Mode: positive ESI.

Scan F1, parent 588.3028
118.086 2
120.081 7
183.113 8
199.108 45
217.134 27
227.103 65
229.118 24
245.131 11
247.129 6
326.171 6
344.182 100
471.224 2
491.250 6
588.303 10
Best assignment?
Likely formula C29H41N5O8 ([M+H]+, ion C29H42N5O8+). Estimated probability 0.98. Observed at 2.6 min.
Chance of each structure for C29H41N5O8 [M+H]+: 0.18 CC(C)C(NC(=O)C(CCC(=O)O)NC(=O)C1CCCN1C(=O)C(Cc1ccccc1)NC(=O)C1CCCN1)C(=O)O (in silico) | 0.03 CC(C)C(NC(=O)C(CCC(=O)O)NC(=O)C1CCCN1C(=O)C1CCCN1C(=O)C(N)Cc1ccccc1)C(=O)O (in silico) | 0.79 other
Peak assignments: 120.081 C8H10N+ | 183.113 C9H15N2O2+ | 199.108 C9H15N2O3+ | 217.134 C13H17N2O+ | 227.103 C10H15N2O4+ | 229.118 C10H17N2O4+ | 247.129 C10H19N2O5+ | 326.171 C15H24N3O5+ | 344.182 C15H26N3O6+ | 491.250 C24H35N4O7+ (C5H7NO lost) | 588.303 precursor

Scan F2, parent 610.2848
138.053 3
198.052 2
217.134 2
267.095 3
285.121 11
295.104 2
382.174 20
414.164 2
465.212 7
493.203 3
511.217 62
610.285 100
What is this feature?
Likely formula C29H41N5O8 ([M+Na]+, ion C29H41N5NaO8+). Likely class: Polypeptides. Estimated probability 0.99. Observed at 2.6 min.
Chance of each structure for C29H41N5O8 [M+Na]+: 0.22 CC(C)C(NC(=O)C(CCC(=O)O)NC(=O)C1CCCN1C(=O)C(Cc1ccccc1)NC(=O)C1CCCN1)C(=O)O (in silico) | 0.78 other
Peak assignments: 138.053 C5H9NNaO2+ | 198.052 C10H9NNaO2+ | 267.095 C10H16N2NaO5+ | 285.121 C14H18N2NaO3+ | 382.174 C19H25N3NaO4+ | 511.217 C24H32N4NaO7+ (C5H9NO lost) | 610.285 precursor

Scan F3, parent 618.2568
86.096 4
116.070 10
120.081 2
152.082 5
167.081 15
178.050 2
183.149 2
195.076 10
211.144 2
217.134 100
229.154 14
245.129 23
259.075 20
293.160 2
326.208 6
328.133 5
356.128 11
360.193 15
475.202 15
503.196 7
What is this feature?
Likely formula C29H39N5O8S ([M+H]+, ion C29H40N5O8S+). Likely class: Polypeptides. Estimated probability 0.97. Observed at 2.5 min.
Chance of each structure for C29H39N5O8S [M+H]+: 0.14 CS(=O)CCC(NC(=O)C1CCC(=O)N1)C(=O)N1CCCC1C(=O)NC(Cc1ccccc1)C(=O)N1CCCC1C(=O)O (in silico) | 0.86 other
Peak assignments: 86.096 C5H12N+ | 116.070 C5H10NO2+ | 152.082 C7H10N3O+ | 167.081 C8H11N2O2+ | 195.076 C9H11N2O3+ | 217.134 C13H17N2O+ | 229.154 C11H21N2O3+ | 245.129 C14H17N2O2+ | 326.208 C16H28N3O4+ | 356.128 C15H22N3O5S+ | 360.193 C19H26N3O4+ | 475.202 C23H31N4O5S+ | 503.196 C24H31N4O6S+

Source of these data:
Species: Bacillus subtilis
Instrument: Q Exactive
Study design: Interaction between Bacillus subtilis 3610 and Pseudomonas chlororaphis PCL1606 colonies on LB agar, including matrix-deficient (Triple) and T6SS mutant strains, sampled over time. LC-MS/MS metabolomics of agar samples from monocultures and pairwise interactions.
Medium: LB agar
Genotype: wild type
Time: 96 h
Project: Pseud Bac timecourse 2
